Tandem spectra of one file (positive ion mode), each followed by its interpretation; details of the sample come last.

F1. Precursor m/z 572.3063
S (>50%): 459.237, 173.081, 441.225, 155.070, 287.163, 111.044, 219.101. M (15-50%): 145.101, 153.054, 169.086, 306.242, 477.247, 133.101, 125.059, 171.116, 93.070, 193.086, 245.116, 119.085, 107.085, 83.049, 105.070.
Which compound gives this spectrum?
Ion formula C28H46NO11+; adduct and structure open. Estimated probability 0.92. It comes off at 6.6 min.
Peak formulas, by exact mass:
477.247 C26H37O8+ (loss of C2H9NO3)
459.237 C26H35O7+
441.225 C26H33O6+
306.242 C19H32NO2+
287.163 C18H23O3+
245.116 C15H17O3+
219.101 C13H15O3+
193.086 C11H13O3+
173.081 C8H13O4+
171.116 C13H15+
169.086 C9H13O3+
155.070 C8H11O3+
153.054 C8H9O3+
125.059 C7H9O2+
119.085 C9H11+
111.044 C6H7O2+
107.085 C8H11+
105.070 C8H9+
93.070 C7H9+
83.049 C5H7O+

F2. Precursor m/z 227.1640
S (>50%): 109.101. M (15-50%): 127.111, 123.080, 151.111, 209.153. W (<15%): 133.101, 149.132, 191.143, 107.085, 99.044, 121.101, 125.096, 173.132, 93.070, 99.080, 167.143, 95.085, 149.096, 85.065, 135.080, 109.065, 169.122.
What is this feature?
C13H23O3+; most likely C13H22O3 as [M+H]+. No structure assigned. Estimated probability 0.90. It comes off at 4.8 min.
Peak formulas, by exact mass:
209.153 C13H21O2+ (loss of H2O)
191.143 C13H19O+ (loss of 2 H2O)
173.132 C13H17+ (loss of 3 H2O)
169.122 C10H17O2+ (loss of C3H6O)
167.143 C11H19O+ (loss of C2H4O2)
151.111 C10H15O+ (loss of C3H8O2)
149.132 C11H17+ (loss of C2H6O3)
149.096 C10H13O+ (loss of C3H10O2)
127.111 C8H15O+
125.096 C8H13O+
123.080 C8H11O+
109.101 C8H13+
109.065 C7H9O+
107.085 C8H11+
99.080 C6H11O+
99.044 C5H7O2+
95.085 C7H11+
93.070 C7H9+
85.065 C5H9O+
Candidates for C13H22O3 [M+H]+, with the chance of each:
6,6-dimethyl-2,5,10-undecanetrione, CC(=O)CCCC(C)(C)C(=O)CCC(C)=O (19%)
none of these (81%)

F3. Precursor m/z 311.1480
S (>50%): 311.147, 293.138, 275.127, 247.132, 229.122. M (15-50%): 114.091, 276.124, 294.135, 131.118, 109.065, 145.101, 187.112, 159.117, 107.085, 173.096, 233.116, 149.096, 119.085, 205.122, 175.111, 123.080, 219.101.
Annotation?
Ion formula C16H23O6+; adduct and structure open. Estimated probability 1.00. It comes off at 4.7 min.
Peak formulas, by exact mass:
311.147 C16H23O6+ precursor
293.138 C16H21O5+ (loss of H2O)
275.127 C16H19O4+ (loss of 2 H2O)
247.132 C15H19O3+ (loss of CH2O2 + H2O)
233.116 C14H17O3+ (loss of C2H6O3)
229.122 C15H17O2+ (loss of CH6O4)
219.101 C13H15O3+ (loss of C3H8O3)
205.122 C13H17O2+
187.112 C13H15O+
175.111 C12H15O+
173.096 C12H13O+
149.096 C10H13O+
123.080 C8H11O+
119.085 C9H11+
109.065 C7H9O+
107.085 C8H11+

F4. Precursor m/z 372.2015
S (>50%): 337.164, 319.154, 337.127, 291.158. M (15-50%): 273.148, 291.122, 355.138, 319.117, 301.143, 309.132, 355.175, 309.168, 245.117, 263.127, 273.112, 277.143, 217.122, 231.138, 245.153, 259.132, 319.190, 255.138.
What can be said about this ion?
C18H30NO7+; most likely C18H26O7 as [M+NH4]+. No structure assigned. Estimated probability 0.98. It comes off at 5.5 min.
Peak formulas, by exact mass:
355.175 C18H27O7+ (loss of NH3)
337.164 C18H25O6+ (loss of H2O + NH3)
319.154 C18H23O5+ (loss of 2 H2O + NH3)
309.168 C17H25O5+ (loss of CH5NO2)
309.132 C16H21O6+ (loss of C2H9NO)
301.143 C18H21O4+ (loss of H9NO3)
291.158 C17H23O4+ (loss of CH7NO3)
291.122 C16H19O5+ (loss of C2H11NO2)
277.143 C16H21O4+ (loss of C2H9NO3)
273.148 C17H21O3+ (loss of CH9NO4)
273.112 C16H17O4+ (loss of C2H13NO3)
263.127 C15H19O4+
259.132 C16H19O3+
255.138 C17H19O2+
245.153 C16H21O2+
245.117 C15H17O3+
231.138 C15H19O2+

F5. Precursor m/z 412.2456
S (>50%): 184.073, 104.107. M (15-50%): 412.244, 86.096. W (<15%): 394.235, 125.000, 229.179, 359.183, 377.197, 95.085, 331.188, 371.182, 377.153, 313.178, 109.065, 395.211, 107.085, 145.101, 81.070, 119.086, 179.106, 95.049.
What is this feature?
LPC 10:0, C18H38NO7P, [M+H]+; lysophosphatidylcholine by its class-specific fragments. The spectrum gives chain length, not branching or attachment site. It comes off at 7.5 min.
Peak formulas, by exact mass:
412.244 C18H39NO7P+ precursor
394.235 C18H37NO6P+ (loss of H2O)
229.179 C13H25O3+
184.073 C5H15NO4P+
125.000 C2H6O4P+
104.107 C5H14NO+
86.096 C5H12N+

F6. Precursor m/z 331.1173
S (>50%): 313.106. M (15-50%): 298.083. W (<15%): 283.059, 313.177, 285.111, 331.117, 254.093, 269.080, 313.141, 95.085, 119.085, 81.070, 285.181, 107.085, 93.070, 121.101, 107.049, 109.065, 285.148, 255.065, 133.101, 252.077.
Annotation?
C18H19O6+; most likely C18H18O6 as [M+H]+. No structure assigned. Estimated probability 0.99. It comes off at 7.2 min.
Peak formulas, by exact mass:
331.117 C18H19O6+ precursor
313.106 C18H17O5+ (loss of H2O)
298.083 C17H14O5+•
285.111 C17H17O4+ (loss of CH2O2)
283.059 C16H11O5+ (loss of C2H8O)
269.080 C16H13O4+ (loss of C2H6O2)
255.065 C15H11O4+ (loss of C3H8O2)
119.085 C9H11+
109.065 C7H9O+
107.085 C8H11+
107.049 C7H7O+
95.085 C7H11+
93.070 C7H9+
81.070 C6H9+

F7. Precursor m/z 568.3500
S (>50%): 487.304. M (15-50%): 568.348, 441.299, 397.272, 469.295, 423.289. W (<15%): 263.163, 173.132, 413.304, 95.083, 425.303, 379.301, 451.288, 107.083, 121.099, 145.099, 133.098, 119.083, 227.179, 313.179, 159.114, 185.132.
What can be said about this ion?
No confident match or formula. It comes off at 7.5 min.

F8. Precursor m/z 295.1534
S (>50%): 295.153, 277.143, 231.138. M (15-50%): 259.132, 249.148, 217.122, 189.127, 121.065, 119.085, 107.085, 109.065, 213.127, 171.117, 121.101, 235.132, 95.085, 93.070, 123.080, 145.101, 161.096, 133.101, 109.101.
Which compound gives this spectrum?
Level 3: related to the [M+H]+ ion of Burrodin, C=C1C(=O)OC2CC(C)C3C(O)CC(=O)C3(C)CC12, with +CH2O (+30.0106 Da). (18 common, 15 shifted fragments) That gives C16H22O5 ([M+H]+). The link is tentative. It comes off at 5.9 min.
Peak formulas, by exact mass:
295.153 C16H23O5+ precursor
277.143 C16H21O4+ (loss of H2O)
259.132 C16H19O3+ (loss of 2 H2O)
249.148 C15H21O3+ (loss of CH2O2)
235.132 C14H19O3+ (loss of C2H4O2)
231.138 C15H19O2+ (loss of CH2O2 + H2O)
217.122 C14H17O2+ (loss of C2H6O3)
213.127 C15H17O+ (loss of CH6O4)
189.127 C13H17O+
161.096 C11H13O+
123.080 C8H11O+
121.065 C8H9O+
119.085 C9H11+
109.101 C8H13+
109.065 C7H9O+
107.085 C8H11+
95.085 C7H11+
93.070 C7H9+

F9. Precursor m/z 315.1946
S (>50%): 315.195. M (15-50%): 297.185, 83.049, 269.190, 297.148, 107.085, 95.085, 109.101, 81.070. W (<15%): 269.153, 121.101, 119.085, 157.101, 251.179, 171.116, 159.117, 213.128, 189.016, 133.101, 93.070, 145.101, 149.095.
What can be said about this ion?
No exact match. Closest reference: 7-hydroxy-10-(hydroxymethyl)-4,8,11,15-tetramethylbicyclo[11.2.0]pentadeca-4,8,14-trien-6-one, CC1=CC(=O)C(O)C(C)=CC(CO)C(C)CC2C=C(C)C2CC1 ([M+H-H2O]+ 301.2162), shifted by +13.9793 (+O -H2). 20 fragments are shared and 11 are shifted. Ion formula C20H27O3+. Treat the relationship as a lead only. It comes off at 8.3 min.
Peak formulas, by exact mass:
315.195 C20H27O3+ precursor
297.185 C20H25O2+ (loss of H2O)
269.190 C19H25O+ (loss of CH2O2)
213.128 C15H17O+
171.116 C13H15+
157.101 C12H13+
149.095 C10H13O+
119.085 C9H11+
109.101 C8H13+
107.085 C8H11+
95.085 C7H11+
93.070 C7H9+
83.049 C5H7O+
81.070 C6H9+

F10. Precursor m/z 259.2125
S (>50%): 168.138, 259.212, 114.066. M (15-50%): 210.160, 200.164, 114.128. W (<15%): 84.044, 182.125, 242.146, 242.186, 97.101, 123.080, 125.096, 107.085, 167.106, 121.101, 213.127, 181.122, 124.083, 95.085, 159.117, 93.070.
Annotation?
Best ion formula, uncertain: C12H27N4O2+. Estimated probability 0.75. It comes off at 5.2 min.
Peak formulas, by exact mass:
259.212 C12H27N4O2+ precursor
242.186 C12H24N3O2+ (loss of NH3)
210.160 C11H20N3O+ (loss of CH7NO)
200.164 C11H22NO2+ (loss of CH5N3)
168.138 C10H18NO+ (loss of C2H9N3O)
125.096 C8H13O+
123.080 C8H11O+
114.128 C7H16N+
114.066 C4H8N3O+
107.085 C8H11+
97.101 C7H13+
95.085 C7H11+
93.070 C7H9+
84.044 C4H6NO+

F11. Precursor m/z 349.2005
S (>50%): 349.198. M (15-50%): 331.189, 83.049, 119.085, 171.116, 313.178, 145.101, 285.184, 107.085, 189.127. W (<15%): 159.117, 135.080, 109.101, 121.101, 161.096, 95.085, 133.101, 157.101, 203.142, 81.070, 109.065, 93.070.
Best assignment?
Unassigned. It comes off at 8.2 min.

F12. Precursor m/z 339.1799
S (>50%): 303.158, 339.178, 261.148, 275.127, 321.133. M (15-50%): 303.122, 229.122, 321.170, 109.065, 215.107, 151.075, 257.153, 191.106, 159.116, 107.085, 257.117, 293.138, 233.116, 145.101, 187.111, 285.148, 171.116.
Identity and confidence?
Ion formula C18H27O6+; adduct and structure open. Estimated probability 0.99. It comes off at 4.9 min.
Peak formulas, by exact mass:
339.178 C18H27O6+ precursor
321.170 C18H25O5+ (loss of H2O)
303.158 C18H23O4+ (loss of 2 H2O)
293.138 C16H21O5+ (loss of C2H6O)
285.148 C18H21O3+ (loss of 3 H2O)
275.127 C16H19O4+ (loss of C2H8O2)
261.148 C16H21O3+ (loss of C2H6O3)
257.153 C17H21O2+ (loss of CH6O4)
257.117 C16H17O3+ (loss of C2H10O3)
233.116 C14H17O3+
229.122 C15H17O2+
191.106 C12H15O2+
187.111 C13H15O+
171.116 C13H15+
151.075 C9H11O2+
109.065 C7H9O+
107.085 C8H11+

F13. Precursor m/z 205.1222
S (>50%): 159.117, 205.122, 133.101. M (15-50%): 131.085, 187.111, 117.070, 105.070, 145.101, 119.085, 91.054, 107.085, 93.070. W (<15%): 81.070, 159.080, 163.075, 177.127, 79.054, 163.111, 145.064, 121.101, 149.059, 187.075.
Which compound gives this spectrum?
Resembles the [M+H-H2O]+ spectrum of parthenolide (C=C1C(=O)OC2C1CCC(C)=CCCC1(C)OC21, m/z 231.1380); the precursor differs by -C2H2. 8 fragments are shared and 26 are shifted. Ion formula C13H17O2+. Treat the relationship as a lead only. It comes off at 7.4 min.
Peak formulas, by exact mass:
205.122 C13H17O2+ precursor
187.111 C13H15O+ (loss of H2O)
177.127 C12H17O+ (loss of CO)
163.111 C11H15O+ (loss of C2H2O)
163.075 C10H11O2+ (loss of C3H6)
159.080 C11H11O+ (loss of C2H6O)
149.059 C9H9O2+ (loss of C4H8)
145.064 C10H9O+ (loss of C3H8O)
131.085 C10H11+ (loss of C3H6O2)
119.085 C9H11+ (loss of C4H6O2)
117.070 C9H9+ (loss of C4H8O2)
107.085 C8H11+ (loss of C5H6O2)
105.070 C8H9+
93.070 C7H9+
91.054 C7H7+
81.070 C6H9+
79.054 C6H7+

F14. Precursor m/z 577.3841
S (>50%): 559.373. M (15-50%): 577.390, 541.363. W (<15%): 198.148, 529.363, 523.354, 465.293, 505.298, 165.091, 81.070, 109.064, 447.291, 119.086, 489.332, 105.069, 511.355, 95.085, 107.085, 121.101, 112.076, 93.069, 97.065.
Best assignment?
Best ion formula, uncertain: C32H53N2O7+. Estimated probability 0.55. It comes off at 8.1 min.
Peak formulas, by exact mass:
577.390 C32H53N2O7+ precursor
559.373 C32H51N2O6+ (loss of H2O)
541.363 C32H49N2O5+ (loss of 2 H2O)
529.363 C31H49N2O5+ (loss of CH4O2)
198.148 C11H20NO2+

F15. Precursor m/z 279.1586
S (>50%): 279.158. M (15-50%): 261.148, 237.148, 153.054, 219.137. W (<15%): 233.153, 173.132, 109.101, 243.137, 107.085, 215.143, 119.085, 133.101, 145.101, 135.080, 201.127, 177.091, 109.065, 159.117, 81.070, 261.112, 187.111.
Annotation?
Level 3: related to the [M+H-H2O]+ ion of artemisinin, CC1CCC2C(C)C(=O)OC3OC4(C)CCC1C32OO4, with +CH2 (+14.0157 Da). 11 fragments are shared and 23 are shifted. That gives C16H23O4+. The link is tentative. It comes off at 6.7 min.
Peak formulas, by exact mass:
279.158 C16H23O4+ precursor
261.148 C16H21O3+ (loss of H2O)
243.137 C16H19O2+ (loss of 2 H2O)
237.148 C14H21O3+ (loss of C2H2O)
233.153 C15H21O2+ (loss of CH2O2)
219.137 C14H19O2+ (loss of C2H4O2)
215.143 C15H19O+ (loss of CH2O2 + H2O)
201.127 C14H17O+ (loss of C2H6O3)
187.111 C13H15O+ (loss of C3H8O3)
177.091 C11H13O2+
173.132 C13H17+
135.080 C9H11O+
119.085 C9H11+
109.101 C8H13+
109.065 C7H9O+
107.085 C8H11+
81.070 C6H9+

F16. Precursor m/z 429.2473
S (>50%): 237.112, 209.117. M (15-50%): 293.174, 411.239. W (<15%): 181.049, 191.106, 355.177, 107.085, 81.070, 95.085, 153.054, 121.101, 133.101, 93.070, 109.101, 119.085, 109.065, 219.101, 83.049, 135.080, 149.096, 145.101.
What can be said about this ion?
Ion formula C22H37O8+; adduct and structure open. Estimated probability 0.97. It comes off at 8.2 min.
Peak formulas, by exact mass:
293.174 C17H25O4+
237.112 C13H17O4+
219.101 C13H15O3+
209.117 C12H17O3+
191.106 C12H15O2+
181.049 C9H9O4+
153.054 C8H9O3+
149.096 C10H13O+
135.080 C9H11O+
119.085 C9H11+
109.101 C8H13+
109.065 C7H9O+
107.085 C8H11+
95.085 C7H11+
93.070 C7H9+
83.049 C5H7O+
81.070 C6H9+

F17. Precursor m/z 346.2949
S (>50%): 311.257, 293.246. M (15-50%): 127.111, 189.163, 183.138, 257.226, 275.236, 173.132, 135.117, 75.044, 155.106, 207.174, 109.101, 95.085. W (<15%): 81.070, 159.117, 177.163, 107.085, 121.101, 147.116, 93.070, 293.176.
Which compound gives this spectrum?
C19H40NO4+ fits the precursor and fragments; [M+NH4]+ of C19H36O4. Structure not assigned. It comes off at 7.8 min.
Peak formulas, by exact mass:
311.257 C19H35O3+ (loss of H2O + NH3)
293.246 C19H33O2+ (loss of 2 H2O + NH3)
275.236 C19H31O+ (loss of H9NO3)
257.226 C19H29+ (loss of H11NO4)
189.163 C14H21+
183.138 C11H19O2+
177.163 C13H21+
173.132 C13H17+
155.106 C9H15O2+
147.116 C11H15+
135.117 C10H15+
127.111 C8H15O+
109.101 C8H13+
107.085 C8H11+
95.085 C7H11+
93.070 C7H9+
81.070 C6H9+
75.044 C3H7O2+

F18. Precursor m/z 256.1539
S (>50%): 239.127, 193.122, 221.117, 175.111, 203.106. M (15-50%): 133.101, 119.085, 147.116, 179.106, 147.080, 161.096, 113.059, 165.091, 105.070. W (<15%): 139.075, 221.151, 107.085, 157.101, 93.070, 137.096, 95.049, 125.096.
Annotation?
C13H22NO4+; most likely C13H18O4 as [M+NH4]+. No structure assigned. Estimated probability 0.99. It comes off at 6.1 min.
Peak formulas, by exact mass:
239.127 C13H19O4+ (loss of NH3)
221.117 C13H17O3+ (loss of H2O + NH3)
203.106 C13H15O2+ (loss of 2 H2O + NH3)
193.122 C12H17O2+ (loss of CH5NO2)
179.106 C11H15O2+ (loss of C2H7NO2)
175.111 C12H15O+ (loss of CH7NO3)
165.091 C10H13O2+ (loss of C3H9NO2)
161.096 C11H13O+ (loss of C2H9NO3)
157.101 C12H13+ (loss of CH9NO4)
147.116 C11H15+
147.080 C10H11O+
139.075 C8H11O2+
137.096 C9H13O+
125.096 C8H13O+
119.085 C9H11+
113.059 C6H9O2+
107.085 C8H11+
105.070 C8H9+
95.049 C6H7O+
93.070 C7H9+

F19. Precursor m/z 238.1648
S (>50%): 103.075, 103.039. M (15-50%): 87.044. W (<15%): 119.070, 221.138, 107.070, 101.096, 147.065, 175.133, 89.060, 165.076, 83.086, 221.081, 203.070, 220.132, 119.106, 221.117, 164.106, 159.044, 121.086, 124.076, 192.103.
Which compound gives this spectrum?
Ion formula C10H24NO5+; adduct and structure open. Class: Carboxylic acids and derivatives. Estimated probability 0.99. It comes off at 5.5 min.
Peak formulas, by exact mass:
221.138 C10H21O5+ (loss of NH3)
175.133 C9H19O3+ (loss of CH5NO2)
165.076 C6H13O5+ (loss of C4H11N)
119.070 C5H11O3+
107.070 C4H11O3+
103.075 C5H11O2+
103.039 C4H7O3+
101.096 C6H13O+
89.060 C4H9O2+
87.044 C4H7O2+

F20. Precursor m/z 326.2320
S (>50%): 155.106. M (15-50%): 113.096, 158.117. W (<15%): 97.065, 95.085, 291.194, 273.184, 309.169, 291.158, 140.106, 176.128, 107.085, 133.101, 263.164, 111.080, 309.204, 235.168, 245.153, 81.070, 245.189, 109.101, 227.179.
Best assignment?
Ion formula C18H32NO4+; adduct and structure open. Estimated probability 0.99. It comes off at 8.2 min.
Peak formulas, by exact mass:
291.194 C18H27O3+ (loss of H2O + NH3)
273.184 C18H25O2+ (loss of 2 H2O + NH3)
176.128 C8H18NO3+
158.117 C8H16NO2+
155.106 C9H15O2+
113.096 C7H13O+
107.085 C8H11+
97.065 C6H9O+
95.085 C7H11+

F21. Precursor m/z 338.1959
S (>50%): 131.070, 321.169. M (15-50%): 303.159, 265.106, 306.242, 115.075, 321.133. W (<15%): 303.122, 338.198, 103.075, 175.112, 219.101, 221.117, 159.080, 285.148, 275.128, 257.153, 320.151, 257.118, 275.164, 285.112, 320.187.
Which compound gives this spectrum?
Ion formula C18H28NO5+; adduct and structure open. Estimated probability 1.00. It comes off at 5.6 min.
Peak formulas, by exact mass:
338.198 C18H28NO5+ precursor
321.169 C18H25O5+ (loss of NH3)
303.159 C18H23O4+ (loss of H2O + NH3)
285.148 C18H21O3+ (loss of 2 H2O + NH3)
275.164 C17H23O3+ (loss of CH5NO2)
275.128 C16H19O4+ (loss of C2H9NO)
265.106 C14H17O5+ (loss of C4H11N)
257.153 C17H21O2+ (loss of CH7NO3)
257.118 C16H17O3+ (loss of C2H11NO2)
221.117 C13H17O3+
219.101 C13H15O3+
175.112 C12H15O+
159.080 C11H11O+
131.070 C6H11O3+
115.075 C6H11O2+
103.075 C5H11O2+

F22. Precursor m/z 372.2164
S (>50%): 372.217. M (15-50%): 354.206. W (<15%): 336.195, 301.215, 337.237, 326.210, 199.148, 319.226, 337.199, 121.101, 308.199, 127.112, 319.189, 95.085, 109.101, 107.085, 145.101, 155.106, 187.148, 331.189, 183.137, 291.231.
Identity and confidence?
Ion formula C22H30NO4+; adduct and structure open. Estimated probability 1.00. It comes off at 8.2 min.
Peak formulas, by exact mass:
372.217 C22H30NO4+ precursor
354.206 C22H28NO3+ (loss of H2O)
336.195 C22H26NO2+ (loss of 2 H2O)
331.189 C20H27O4+ (loss of C2H3N)
326.210 C21H28NO2+ (loss of CH2O2)
319.189 C19H27O4+ (loss of C3H3N)
308.199 C21H26NO+ (loss of CH2O2 + H2O)
301.215 C20H29O2+ (loss of C2HNO2)
199.148 C15H19+
187.148 C14H19+
183.137 C11H19O2+
155.106 C9H15O2+
127.112 C8H15O+
109.101 C8H13+
107.085 C8H11+
95.085 C7H11+

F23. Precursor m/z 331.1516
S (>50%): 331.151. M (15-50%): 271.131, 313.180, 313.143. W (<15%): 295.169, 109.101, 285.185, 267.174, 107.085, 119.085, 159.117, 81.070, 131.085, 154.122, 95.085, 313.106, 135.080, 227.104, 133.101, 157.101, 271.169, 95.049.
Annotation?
C17H24NaO5+; most likely C17H24O5 as [M+Na]+. No structure assigned. Estimated probability 0.95. It comes off at 7.4 min.
Peak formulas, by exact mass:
331.151 C17H24NaO5+ precursor
271.131 C15H20NaO3+ (loss of C2H4O2)
227.104 C13H16NaO2+
157.101 C12H13+
135.080 C9H11O+
131.085 C10H11+
119.085 C9H11+
109.101 C8H13+
107.085 C8H11+
95.085 C7H11+
95.049 C6H7O+
81.070 C6H9+

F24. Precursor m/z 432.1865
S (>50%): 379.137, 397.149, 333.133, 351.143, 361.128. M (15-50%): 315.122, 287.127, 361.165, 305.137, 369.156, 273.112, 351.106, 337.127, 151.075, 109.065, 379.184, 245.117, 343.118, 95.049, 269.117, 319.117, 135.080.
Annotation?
C19H30NO10+; most likely C19H26O10 as [M+NH4]+. No structure assigned. Estimated probability 0.96. It comes off at 4.3 min.
Peak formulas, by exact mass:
397.149 C19H25O9+ (loss of H2O + NH3)
379.137 C19H23O8+ (loss of 2 H2O + NH3)
361.128 C19H21O7+ (loss of H9NO3)
351.143 C18H23O7+ (loss of CH7NO3)
351.106 C17H19O8+ (loss of C2H11NO2)
343.118 C19H19O6+ (loss of H11NO4)
337.127 C17H21O7+ (loss of C2H9NO3)
333.133 C18H21O6+ (loss of CH9NO4)
319.117 C17H19O6+
315.122 C18H19O5+
305.137 C17H21O5+
287.127 C17H19O4+
273.112 C16H17O4+
269.117 C17H17O3+
151.075 C9H11O2+
135.080 C9H11O+
109.065 C7H9O+
95.049 C6H7O+

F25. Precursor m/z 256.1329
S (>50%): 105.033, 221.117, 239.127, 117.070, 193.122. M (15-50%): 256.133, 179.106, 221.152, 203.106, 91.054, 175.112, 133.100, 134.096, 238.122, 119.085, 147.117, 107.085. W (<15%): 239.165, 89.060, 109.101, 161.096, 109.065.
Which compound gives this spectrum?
C16H18NO2+; most likely C16H17NO2 as [M+H]+. No structure assigned. Estimated probability 0.99. It comes off at 6.8 min.
Peak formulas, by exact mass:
256.133 C16H18NO2+ precursor
238.122 C16H16NO+ (loss of H2O)
203.106 C13H15O2+ (loss of C3H3N)
179.106 C11H15O2+ (loss of C5H3N)
175.112 C12H15O+ (loss of C4H3NO)
161.096 C11H13O+ (loss of C5H5NO)
147.117 C11H15+
134.096 C9H12N+
119.085 C9H11+
117.070 C9H9+
109.101 C8H13+
109.065 C7H9O+
107.085 C8H11+
105.033 C7H5O+
91.054 C7H7+
Candidates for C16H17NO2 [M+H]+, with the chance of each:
N-Benzoyl-L-phenylalaninol, O=C(NC(CO)Cc1ccccc1)c1ccccc1 (11%)
none of these (89%)
